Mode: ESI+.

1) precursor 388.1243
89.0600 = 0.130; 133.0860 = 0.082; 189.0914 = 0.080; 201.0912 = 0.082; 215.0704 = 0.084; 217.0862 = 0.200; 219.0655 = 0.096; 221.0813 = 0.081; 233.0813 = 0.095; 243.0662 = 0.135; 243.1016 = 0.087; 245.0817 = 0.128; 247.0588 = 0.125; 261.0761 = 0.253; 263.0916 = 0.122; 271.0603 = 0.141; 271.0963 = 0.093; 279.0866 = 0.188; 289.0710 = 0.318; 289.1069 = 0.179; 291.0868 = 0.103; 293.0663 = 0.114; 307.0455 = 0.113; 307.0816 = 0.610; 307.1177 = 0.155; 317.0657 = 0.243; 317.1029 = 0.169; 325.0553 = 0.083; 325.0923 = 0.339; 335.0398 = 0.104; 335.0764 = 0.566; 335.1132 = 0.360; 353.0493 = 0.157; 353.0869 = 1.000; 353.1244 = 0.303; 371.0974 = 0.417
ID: C16H22NO10+; most likely C16H18O10 as [M+NH4]+. No structure assigned. Estimated probability 0.90. Elutes at 2.7 min.
Annotated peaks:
- 89.0600 C4H9O2+
- 133.0860 C6H13O3+
- 189.0914 C12H13O2+
- 201.0912 C13H13O2+
- 215.0704 C13H11O3+
- 217.0862 C13H13O3+
- 219.0655 C12H11O4+
- 221.0813 C12H13O4+
- 233.0813 C13H13O4+
- 243.0662 C14H11O4+
- 243.1016 C15H15O3+
- 245.0817 C14H13O4+
- 247.0588 C13H11O5+
- 261.0761 C14H13O5+
- 263.0916 C14H15O5+
- 271.0603 C15H11O5+
- 279.0866 C14H15O6+
- 289.0710 C15H13O6+
- 291.0868 C15H15O6+
- 293.0663 C14H13O7+
- 307.0455 C14H11O8+
- 307.0816 C15H15O7+
- 317.0657 C16H13O7+
- 325.0553 C14H13O9+
- 325.0923 C15H17O8+
- 335.0764 C16H15O8+
- 353.0869 C16H17O9+
- 371.0974 C16H19O10+

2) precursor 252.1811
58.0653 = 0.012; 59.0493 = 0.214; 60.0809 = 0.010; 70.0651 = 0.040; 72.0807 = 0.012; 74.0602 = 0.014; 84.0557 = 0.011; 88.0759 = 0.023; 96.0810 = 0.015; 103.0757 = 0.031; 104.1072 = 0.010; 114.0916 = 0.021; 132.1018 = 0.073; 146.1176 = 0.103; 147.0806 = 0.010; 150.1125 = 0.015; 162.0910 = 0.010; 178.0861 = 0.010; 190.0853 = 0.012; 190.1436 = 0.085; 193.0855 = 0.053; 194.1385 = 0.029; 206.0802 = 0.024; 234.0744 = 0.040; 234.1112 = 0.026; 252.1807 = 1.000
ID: C11H26NO5+; most likely C11H25NO5 as [M+H]+. No structure assigned. Estimated probability 0.90. Elutes at 2.3 min.
Annotated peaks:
- 58.0653 C3H8N+
- 59.0493 C3H7O+
- 60.0809 C3H10N+
- 70.0651 C4H8N+
- 72.0807 C4H10N+
- 74.0602 C3H8NO+
- 88.0759 C4H10NO+
- 96.0810 C6H10N+
- 103.0757 C5H11O2+
- 104.1072 C5H14NO+
- 114.0916 C6H12NO+
- 132.1018 C6H14NO2+
- 146.1176 C7H16NO2+
- 150.1125 C6H16NO3+
- 190.1436 C9H20NO3+
- 194.1385 C8H20NO4+
- 252.1807 precursor

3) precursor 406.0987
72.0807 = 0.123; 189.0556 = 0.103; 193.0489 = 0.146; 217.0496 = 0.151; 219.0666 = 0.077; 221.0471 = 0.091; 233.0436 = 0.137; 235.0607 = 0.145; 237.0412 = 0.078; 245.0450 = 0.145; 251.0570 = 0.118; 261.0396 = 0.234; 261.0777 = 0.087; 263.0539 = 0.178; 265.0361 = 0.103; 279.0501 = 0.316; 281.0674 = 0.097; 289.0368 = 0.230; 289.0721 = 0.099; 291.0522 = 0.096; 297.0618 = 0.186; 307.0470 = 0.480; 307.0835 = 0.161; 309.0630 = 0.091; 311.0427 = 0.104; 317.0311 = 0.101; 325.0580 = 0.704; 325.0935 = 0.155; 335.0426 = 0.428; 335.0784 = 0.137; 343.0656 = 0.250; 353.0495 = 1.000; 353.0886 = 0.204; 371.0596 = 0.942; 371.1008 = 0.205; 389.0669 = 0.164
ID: C15H20NO12+; most likely C15H16O12 as [M+NH4]+. No structure assigned. Class: Carboxylic acids and derivatives. Estimated probability 0.99. Elutes at 2.2 min.
Annotated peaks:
- 189.0556 C11H9O3+
- 193.0489 C10H9O4+
- 217.0496 C12H9O4+
- 219.0666 C12H11O4+
- 233.0436 C12H9O5+
- 235.0607 C12H11O5+
- 245.0450 C13H9O5+
- 261.0396 C13H9O6+
- 263.0539 C13H11O6+
- 279.0501 C13H11O7+
- 281.0674 C13H13O7+
- 297.0618 C13H13O8+
- 317.0311 C15H9O8+
- 343.0656 C14H15O10+
- 353.0495 C15H13O10+
- 371.0596 C15H15O11+

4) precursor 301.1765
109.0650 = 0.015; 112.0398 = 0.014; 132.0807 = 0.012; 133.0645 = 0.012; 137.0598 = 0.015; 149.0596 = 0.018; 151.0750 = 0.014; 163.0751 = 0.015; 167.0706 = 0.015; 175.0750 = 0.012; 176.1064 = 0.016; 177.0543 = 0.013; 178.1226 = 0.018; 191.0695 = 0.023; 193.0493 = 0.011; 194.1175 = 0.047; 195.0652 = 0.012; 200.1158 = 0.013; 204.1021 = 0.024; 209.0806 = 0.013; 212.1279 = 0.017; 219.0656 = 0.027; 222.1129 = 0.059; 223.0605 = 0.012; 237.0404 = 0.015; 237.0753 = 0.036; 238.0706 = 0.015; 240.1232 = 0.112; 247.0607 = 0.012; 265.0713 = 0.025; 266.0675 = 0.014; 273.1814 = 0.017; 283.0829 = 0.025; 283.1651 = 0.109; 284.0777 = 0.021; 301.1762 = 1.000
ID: Formula C14H24N2O5 ([M+H]+), rings plus double bonds: 4. No structure assigned. Elutes at 2.5 min.
Annotated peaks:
- 109.0650 C7H9O+
- 112.0398 C5H6NO2+
- 132.0807 C9H10N+
- 133.0645 C9H9O+
- 137.0598 C8H9O2+
- 149.0596 C9H9O2+
- 151.0750 C9H11O2+
- 163.0751 C10H11O2+
- 167.0706 C9H11O3+
- 175.0750 C11H11O2+
- 176.1064 C11H14NO+
- 178.1226 C11H16NO+
- 191.0695 C11H11O3+
- 194.1175 C11H16NO2+
- 204.1021 C12H14NO2+
- 209.0806 C11H13O4+
- 212.1279 C11H18NO3+
- 222.1129 C12H16NO3+
- 240.1232 C12H18NO4+
- 273.1814 C13H25N2O4+
- 283.1651 C14H23N2O4+
- 301.1762 precursor

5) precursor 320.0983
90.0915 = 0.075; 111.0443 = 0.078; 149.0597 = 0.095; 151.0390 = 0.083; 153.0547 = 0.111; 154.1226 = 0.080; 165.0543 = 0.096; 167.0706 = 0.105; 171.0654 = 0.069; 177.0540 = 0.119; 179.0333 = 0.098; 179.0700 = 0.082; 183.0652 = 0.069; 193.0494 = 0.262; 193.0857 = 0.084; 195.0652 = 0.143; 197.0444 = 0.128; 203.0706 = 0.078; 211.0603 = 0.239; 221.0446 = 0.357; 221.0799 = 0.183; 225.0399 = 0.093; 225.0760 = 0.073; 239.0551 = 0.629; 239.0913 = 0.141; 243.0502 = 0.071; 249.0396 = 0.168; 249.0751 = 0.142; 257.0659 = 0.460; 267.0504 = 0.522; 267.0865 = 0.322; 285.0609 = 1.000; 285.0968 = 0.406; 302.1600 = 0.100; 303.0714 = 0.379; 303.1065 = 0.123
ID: The ion is C12H18NO9+. Estimated probability 0.99. Elutes at 2.4 min.
Annotated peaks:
- 111.0443 C6H7O2+
- 149.0597 C9H9O2+
- 151.0390 C8H7O3+
- 153.0547 C8H9O3+
- 154.1226 C9H16NO+
- 165.0543 C9H9O3+
- 167.0706 C9H11O3+
- 171.0654 C8H11O4+
- 177.0540 C10H9O3+
- 179.0333 C9H7O4+
- 179.0700 C10H11O3+
- 183.0652 C9H11O4+
- 193.0494 C10H9O4+
- 193.0857 C11H13O3+
- 195.0652 C10H11O4+
- 197.0444 C9H9O5+
- 211.0603 C10H11O5+
- 221.0446 C11H9O5+
- 225.0399 C10H9O6+
- 225.0760 C11H13O5+
- 239.0551 C11H11O6+
- 243.0502 C10H11O7+
- 249.0396 C12H9O6+
- 257.0659 C11H13O7+
- 267.0504 C12H11O7+
- 285.0609 C12H13O8+
- 303.0714 C12H15O9+

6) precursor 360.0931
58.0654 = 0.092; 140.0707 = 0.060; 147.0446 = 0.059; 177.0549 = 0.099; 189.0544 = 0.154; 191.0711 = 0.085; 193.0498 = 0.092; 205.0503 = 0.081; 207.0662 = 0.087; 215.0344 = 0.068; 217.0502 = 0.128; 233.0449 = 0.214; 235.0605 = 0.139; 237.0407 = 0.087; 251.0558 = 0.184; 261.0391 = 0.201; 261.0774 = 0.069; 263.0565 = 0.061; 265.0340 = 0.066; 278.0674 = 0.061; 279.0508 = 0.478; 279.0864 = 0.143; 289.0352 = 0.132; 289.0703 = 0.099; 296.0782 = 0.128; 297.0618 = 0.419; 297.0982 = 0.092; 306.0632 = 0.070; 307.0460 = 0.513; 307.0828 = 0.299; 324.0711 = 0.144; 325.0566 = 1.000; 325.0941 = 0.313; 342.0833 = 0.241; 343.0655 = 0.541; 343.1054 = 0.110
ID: The ion is C14H18NO10+. Estimated probability 1.00. Elutes at 2.2 min.
Annotated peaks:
- 147.0446 C9H7O2+
- 177.0549 C10H9O3+
- 189.0544 C11H9O3+
- 191.0711 C11H11O3+
- 193.0498 C10H9O4+
- 205.0503 C11H9O4+
- 207.0662 C11H11O4+
- 215.0344 C12H7O4+
- 217.0502 C12H9O4+
- 233.0449 C12H9O5+
- 235.0605 C12H11O5+
- 237.0407 C11H9O6+
- 251.0558 C12H11O6+
- 261.0391 C13H9O6+
- 263.0565 C13H11O6+
- 265.0340 C12H9O7+
- 278.0674 C13H12NO6+
- 279.0508 C13H11O7+
- 289.0352 C14H9O7+
- 296.0782 C13H14NO7+
- 297.0618 C13H13O8+
- 307.0460 C14H11O8+
- 324.0711 C14H14NO8+
- 325.0566 C14H13O9+
- 342.0833 C14H16NO9+
- 343.0655 C14H15O10+

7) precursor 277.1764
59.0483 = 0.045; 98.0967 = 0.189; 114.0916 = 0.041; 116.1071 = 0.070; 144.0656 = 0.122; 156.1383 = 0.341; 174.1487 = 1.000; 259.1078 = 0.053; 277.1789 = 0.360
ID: C12H25N2O5+; most likely C12H24N2O5 as [M+H]+. No structure assigned. Class: Carboxylic acids and derivatives. Estimated probability 0.76. Elutes at 2.4 min.
Annotated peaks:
- 59.0483 C3H7O+
- 98.0967 C6H12N+
- 114.0916 C6H12NO+
- 116.1071 C6H14NO+
- 144.0656 C6H10NO3+
- 156.1383 C9H18NO+
- 174.1487 C9H20NO2+
- 277.1789 precursor

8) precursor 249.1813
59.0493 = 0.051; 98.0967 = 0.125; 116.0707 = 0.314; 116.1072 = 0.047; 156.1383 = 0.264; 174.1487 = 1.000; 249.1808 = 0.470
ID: C11H25N2O4+; most likely C11H24N2O4 as [M+H]+. No structure assigned. Estimated probability 0.99. Elutes at 2.2 min.
Annotated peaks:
- 59.0493 C3H7O+
- 98.0967 C6H12N+
- 116.0707 C5H10NO2+
- 116.1072 C6H14NO+
- 156.1383 C9H18NO+
- 174.1487 C9H20NO2+
- 249.1808 precursor

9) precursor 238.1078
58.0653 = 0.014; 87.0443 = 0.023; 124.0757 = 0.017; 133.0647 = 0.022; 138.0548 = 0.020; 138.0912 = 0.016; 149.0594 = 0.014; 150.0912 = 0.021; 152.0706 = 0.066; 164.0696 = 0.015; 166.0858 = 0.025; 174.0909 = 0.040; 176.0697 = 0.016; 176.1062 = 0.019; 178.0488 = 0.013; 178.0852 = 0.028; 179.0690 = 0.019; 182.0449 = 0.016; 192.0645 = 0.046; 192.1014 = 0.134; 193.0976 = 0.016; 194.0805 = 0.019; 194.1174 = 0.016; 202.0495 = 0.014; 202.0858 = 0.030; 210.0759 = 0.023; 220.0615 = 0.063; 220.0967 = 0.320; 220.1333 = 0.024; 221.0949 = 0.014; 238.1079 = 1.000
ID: C12H16NO4+; most likely C12H15NO4 as [M+H]+. No structure assigned. Estimated probability 0.85. Elutes at 2.3 min.
Annotated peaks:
- 58.0653 C3H8N+
- 87.0443 C4H7O2+
- 124.0757 C7H10NO+
- 133.0647 C9H9O+
- 138.0548 C7H8NO2+
- 138.0912 C8H12NO+
- 149.0594 C9H9O2+
- 150.0912 C9H12NO+
- 152.0706 C8H10NO2+
- 166.0858 C9H12NO2+
- 174.0909 C11H12NO+
- 176.0697 C10H10NO2+
- 176.1062 C11H14NO+
- 178.0852 C10H12NO2+
- 182.0449 C8H8NO4+
- 192.0645 C10H10NO3+
- 192.1014 C11H14NO2+
- 194.0805 C10H12NO3+
- 194.1174 C11H16NO2+
- 202.0858 C12H12NO2+
- 210.0759 C10H12NO4+
- 220.0967 C12H14NO3+
- 238.1079 precursor

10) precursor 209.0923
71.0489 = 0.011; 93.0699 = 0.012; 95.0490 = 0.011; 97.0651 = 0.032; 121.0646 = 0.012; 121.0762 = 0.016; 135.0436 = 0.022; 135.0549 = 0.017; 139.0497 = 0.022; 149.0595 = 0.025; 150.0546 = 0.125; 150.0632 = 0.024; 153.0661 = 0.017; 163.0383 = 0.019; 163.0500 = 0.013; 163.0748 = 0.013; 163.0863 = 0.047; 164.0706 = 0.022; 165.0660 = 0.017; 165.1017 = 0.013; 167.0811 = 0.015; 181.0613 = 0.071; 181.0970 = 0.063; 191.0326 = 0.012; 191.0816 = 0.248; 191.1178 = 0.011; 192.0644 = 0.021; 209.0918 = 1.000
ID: C10H13N2O3+; most likely C10H12N2O3 as [M+H]+. No structure assigned. Estimated probability 0.77. Elutes at 2.2 min.
Annotated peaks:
- 71.0489 C4H7O+
- 93.0699 C7H9+
- 95.0490 C6H7O+
- 97.0651 C6H9O+
- 121.0646 C8H9O+
- 121.0762 C7H9N2+
- 135.0436 C8H7O2+
- 135.0549 C7H7N2O+
- 139.0497 C6H7N2O2+
- 149.0595 C9H9O2+
- 150.0546 C8H8NO2+
- 153.0661 C7H9N2O2+
- 163.0383 C9H7O3+
- 163.0500 C8H7N2O2+
- 163.0863 C9H11N2O+
- 164.0706 C9H10NO2+
- 165.0660 C8H9N2O2+
- 165.1017 C9H13N2O+
- 167.0811 C8H11N2O2+
- 181.0613 C8H9N2O3+
- 181.0970 C9H13N2O2+
- 191.0816 C10H11N2O2+
- 209.0918 precursor

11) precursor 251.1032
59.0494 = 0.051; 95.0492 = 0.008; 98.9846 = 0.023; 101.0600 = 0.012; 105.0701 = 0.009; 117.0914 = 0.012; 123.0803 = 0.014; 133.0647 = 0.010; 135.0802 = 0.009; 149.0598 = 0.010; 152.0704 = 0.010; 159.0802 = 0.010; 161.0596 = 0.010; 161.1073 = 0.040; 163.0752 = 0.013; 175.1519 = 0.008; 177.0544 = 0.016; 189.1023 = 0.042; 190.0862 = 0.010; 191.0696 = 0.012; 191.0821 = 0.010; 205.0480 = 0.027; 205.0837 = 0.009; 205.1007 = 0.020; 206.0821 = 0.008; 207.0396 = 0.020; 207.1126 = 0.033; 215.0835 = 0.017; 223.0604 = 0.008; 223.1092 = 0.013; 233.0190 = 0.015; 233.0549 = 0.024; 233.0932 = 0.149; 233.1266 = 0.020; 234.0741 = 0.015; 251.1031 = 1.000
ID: C12H15N2O4+; most likely C12H14N2O4 as [M+H]+. No structure assigned. Estimated probability 0.77. Elutes at 2.4 min.
Annotated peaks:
- 59.0494 C3H7O+
- 95.0492 C6H7O+
- 101.0600 C5H9O2+
- 105.0701 C8H9+
- 123.0803 C8H11O+
- 133.0647 C9H9O+
- 135.0802 C9H11O+
- 149.0598 C9H9O2+
- 152.0704 C8H10NO2+
- 159.0802 C11H11O+
- 161.0596 C10H9O2+
- 161.1073 C10H13N2+
- 163.0752 C10H11O2+
- 177.0544 C10H9O3+
- 189.1023 C11H13N2O+
- 190.0862 C11H12NO2+
- 191.0696 C11H11O3+
- 191.0821 C10H11N2O2+
- 206.0821 C11H12NO3+
- 207.0396 C9H7N2O4+
- 207.1126 C11H15N2O2+
- 233.0932 C12H13N2O3+
- 251.1031 precursor

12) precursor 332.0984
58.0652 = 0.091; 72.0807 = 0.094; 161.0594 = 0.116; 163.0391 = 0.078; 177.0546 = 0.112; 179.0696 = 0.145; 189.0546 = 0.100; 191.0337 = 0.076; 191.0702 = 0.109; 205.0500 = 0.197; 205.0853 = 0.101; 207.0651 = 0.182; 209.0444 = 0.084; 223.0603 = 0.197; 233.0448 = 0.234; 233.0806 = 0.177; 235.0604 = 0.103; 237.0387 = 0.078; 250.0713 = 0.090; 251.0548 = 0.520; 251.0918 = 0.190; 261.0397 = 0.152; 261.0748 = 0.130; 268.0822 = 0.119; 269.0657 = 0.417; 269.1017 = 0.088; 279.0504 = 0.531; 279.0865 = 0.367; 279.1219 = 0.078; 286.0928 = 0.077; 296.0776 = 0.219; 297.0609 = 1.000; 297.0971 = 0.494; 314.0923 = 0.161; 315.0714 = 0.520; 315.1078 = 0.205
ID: The ion is C13H18NO9+. Estimated probability 0.91. Elutes at 2.4 min.
Annotated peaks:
- 161.0594 C10H9O2+
- 163.0391 C9H7O3+
- 177.0546 C10H9O3+
- 179.0696 C10H11O3+
- 189.0546 C11H9O3+
- 191.0337 C10H7O4+
- 191.0702 C11H11O3+
- 205.0500 C11H9O4+
- 205.0853 C12H13O3+
- 207.0651 C11H11O4+
- 209.0444 C10H9O5+
- 223.0603 C11H11O5+
- 233.0448 C12H9O5+
- 235.0604 C12H11O5+
- 237.0387 C11H9O6+
- 250.0713 C12H12NO5+
- 251.0548 C12H11O6+
- 261.0397 C13H9O6+
- 268.0822 C12H14NO6+
- 269.0657 C12H13O7+
- 279.0504 C13H11O7+
- 286.0928 C12H16NO7+
- 296.0776 C13H14NO7+
- 297.0609 C13H13O8+
- 315.0714 C13H15O9+

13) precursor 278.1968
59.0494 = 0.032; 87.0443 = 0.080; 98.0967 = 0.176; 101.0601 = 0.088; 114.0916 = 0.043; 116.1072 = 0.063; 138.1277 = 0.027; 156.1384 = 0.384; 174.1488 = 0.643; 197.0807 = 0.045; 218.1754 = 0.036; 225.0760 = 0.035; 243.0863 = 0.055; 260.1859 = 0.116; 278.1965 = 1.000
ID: C13H28NO5+; most likely C13H27NO5 as [M+H]+. No structure assigned. Estimated probability 0.70. Elutes at 2.5 min.
Annotated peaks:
- 59.0494 C3H7O+
- 87.0443 C4H7O2+
- 98.0967 C6H12N+
- 101.0601 C5H9O2+
- 114.0916 C6H12NO+
- 116.1072 C6H14NO+
- 138.1277 C9H16N+
- 156.1384 C9H18NO+
- 174.1488 C9H20NO2+
- 218.1754 C11H24NO3+
- 260.1859 C13H26NO4+
- 278.1965 precursor

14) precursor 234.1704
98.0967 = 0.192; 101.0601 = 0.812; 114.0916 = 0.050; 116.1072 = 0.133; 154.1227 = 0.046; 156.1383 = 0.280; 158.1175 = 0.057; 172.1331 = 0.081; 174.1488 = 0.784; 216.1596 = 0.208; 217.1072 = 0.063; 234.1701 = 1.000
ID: The ion is C11H24NO4+. Class: Carboxylic acids and derivatives. Estimated probability 1.00. Elutes at 2.2 min.
Annotated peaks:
- 98.0967 C6H12N+
- 101.0601 C5H9O2+
- 114.0916 C6H12NO+
- 116.1072 C6H14NO+
- 154.1227 C9H16NO+
- 156.1383 C9H18NO+
- 158.1175 C8H16NO2+
- 172.1331 C9H18NO2+
- 174.1488 C9H20NO2+
- 216.1596 C11H22NO3+
- 234.1701 precursor

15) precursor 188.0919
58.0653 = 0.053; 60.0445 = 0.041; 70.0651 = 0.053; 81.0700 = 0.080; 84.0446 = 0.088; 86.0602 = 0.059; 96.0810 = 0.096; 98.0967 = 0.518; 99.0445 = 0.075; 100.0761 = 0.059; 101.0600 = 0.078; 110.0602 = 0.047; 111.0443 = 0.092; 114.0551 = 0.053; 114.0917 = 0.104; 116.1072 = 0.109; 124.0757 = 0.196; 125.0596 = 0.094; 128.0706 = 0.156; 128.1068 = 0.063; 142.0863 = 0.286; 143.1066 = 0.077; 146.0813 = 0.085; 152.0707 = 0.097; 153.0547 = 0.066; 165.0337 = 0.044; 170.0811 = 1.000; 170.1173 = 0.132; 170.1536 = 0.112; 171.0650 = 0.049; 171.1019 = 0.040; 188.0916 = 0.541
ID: C8H14NO4+; most likely C8H13NO4 as [M+H]+. No structure assigned. Estimated probability 0.85. Elutes at 2.5 min.
Annotated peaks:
- 58.0653 C3H8N+
- 60.0445 C2H6NO+
- 70.0651 C4H8N+
- 81.0700 C6H9+
- 84.0446 C4H6NO+
- 86.0602 C4H8NO+
- 96.0810 C6H10N+
- 98.0967 C6H12N+
- 99.0445 C5H7O2+
- 100.0761 C5H10NO+
- 101.0600 C5H9O2+
- 110.0602 C6H8NO+
- 111.0443 C6H7O2+
- 114.0551 C5H8NO2+
- 114.0917 C6H12NO+
- 116.1072 C6H14NO+
- 124.0757 C7H10NO+
- 125.0596 C7H9O2+
- 128.0706 C6H10NO2+
- 142.0863 C7H12NO2+
- 146.0813 C6H12NO3+
- 152.0707 C8H10NO2+
- 153.0547 C8H9O3+
- 170.0811 C8H12NO3+
- 171.0650 C8H11O4+
- 188.0916 precursor

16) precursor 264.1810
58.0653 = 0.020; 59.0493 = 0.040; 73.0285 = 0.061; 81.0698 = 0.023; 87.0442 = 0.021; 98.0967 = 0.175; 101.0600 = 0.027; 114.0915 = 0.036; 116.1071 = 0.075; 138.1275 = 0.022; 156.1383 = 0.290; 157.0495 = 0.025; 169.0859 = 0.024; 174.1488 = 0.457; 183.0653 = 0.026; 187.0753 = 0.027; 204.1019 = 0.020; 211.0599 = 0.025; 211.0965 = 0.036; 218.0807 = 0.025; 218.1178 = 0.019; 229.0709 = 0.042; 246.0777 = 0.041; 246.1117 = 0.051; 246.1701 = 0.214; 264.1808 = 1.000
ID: C12H26NO5+; most likely C12H25NO5 as [M+H]+. No structure assigned. Estimated probability 0.72. Elutes at 2.3 min.
Annotated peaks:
- 58.0653 C3H8N+
- 59.0493 C3H7O+
- 73.0285 C3H5O2+
- 81.0698 C6H9+
- 87.0442 C4H7O2+
- 98.0967 C6H12N+
- 101.0600 C5H9O2+
- 114.0915 C6H12NO+
- 116.1071 C6H14NO+
- 138.1275 C9H16N+
- 156.1383 C9H18NO+
- 169.0859 C9H13O3+
- 174.1488 C9H20NO2+
- 246.1701 C12H24NO4+
- 264.1808 precursor

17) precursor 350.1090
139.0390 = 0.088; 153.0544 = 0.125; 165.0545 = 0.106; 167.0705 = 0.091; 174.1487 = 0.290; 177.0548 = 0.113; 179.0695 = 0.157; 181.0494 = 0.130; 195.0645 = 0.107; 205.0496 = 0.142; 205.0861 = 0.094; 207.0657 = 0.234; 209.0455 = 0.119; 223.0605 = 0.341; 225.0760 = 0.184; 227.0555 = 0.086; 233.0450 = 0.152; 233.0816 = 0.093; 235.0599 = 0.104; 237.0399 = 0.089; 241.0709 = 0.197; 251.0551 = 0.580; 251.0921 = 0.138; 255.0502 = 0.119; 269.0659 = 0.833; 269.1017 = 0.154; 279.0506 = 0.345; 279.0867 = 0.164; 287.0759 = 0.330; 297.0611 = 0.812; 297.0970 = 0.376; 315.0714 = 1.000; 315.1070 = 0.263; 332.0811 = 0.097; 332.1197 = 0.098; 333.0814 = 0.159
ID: The ion is C13H20NO10+. Estimated probability 0.99. Elutes at 2.5 min.
Annotated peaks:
- 139.0390 C7H7O3+
- 153.0544 C8H9O3+
- 165.0545 C9H9O3+
- 167.0705 C9H11O3+
- 177.0548 C10H9O3+
- 179.0695 C10H11O3+
- 181.0494 C9H9O4+
- 195.0645 C10H11O4+
- 205.0496 C11H9O4+
- 205.0861 C12H13O3+
- 207.0657 C11H11O4+
- 209.0455 C10H9O5+
- 223.0605 C11H11O5+
- 225.0760 C11H13O5+
- 227.0555 C10H11O6+
- 233.0450 C12H9O5+
- 235.0599 C12H11O5+
- 237.0399 C11H9O6+
- 241.0709 C11H13O6+
- 251.0551 C12H11O6+
- 255.0502 C11H11O7+
- 269.0659 C12H13O7+
- 279.0506 C13H11O7+
- 287.0759 C12H15O8+
- 297.0611 C13H13O8+
- 315.0714 C13H15O9+
- 333.0814 C13H17O10+

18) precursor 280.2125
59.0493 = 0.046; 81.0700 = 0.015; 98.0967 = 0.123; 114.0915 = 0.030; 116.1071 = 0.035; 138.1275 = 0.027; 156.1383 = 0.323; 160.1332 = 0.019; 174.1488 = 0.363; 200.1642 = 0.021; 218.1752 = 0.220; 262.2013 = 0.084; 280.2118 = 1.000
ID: C13H30NO5+; most likely C13H29NO5 as [M+H]+. No structure assigned. Estimated probability 0.99. Elutes at 2.3 min.
Annotated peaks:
- 59.0493 C3H7O+
- 81.0700 C6H9+
- 98.0967 C6H12N+
- 114.0915 C6H12NO+
- 116.1071 C6H14NO+
- 138.1275 C9H16N+
- 160.1332 C8H18NO2+
- 174.1488 C9H20NO2+
- 200.1642 C11H22NO2+
- 218.1752 C11H24NO3+
- 262.2013 C13H28NO4+
- 280.2118 precursor

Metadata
Source given for the study: Cyanobacteria
Instrument: Q Exactive
Preparation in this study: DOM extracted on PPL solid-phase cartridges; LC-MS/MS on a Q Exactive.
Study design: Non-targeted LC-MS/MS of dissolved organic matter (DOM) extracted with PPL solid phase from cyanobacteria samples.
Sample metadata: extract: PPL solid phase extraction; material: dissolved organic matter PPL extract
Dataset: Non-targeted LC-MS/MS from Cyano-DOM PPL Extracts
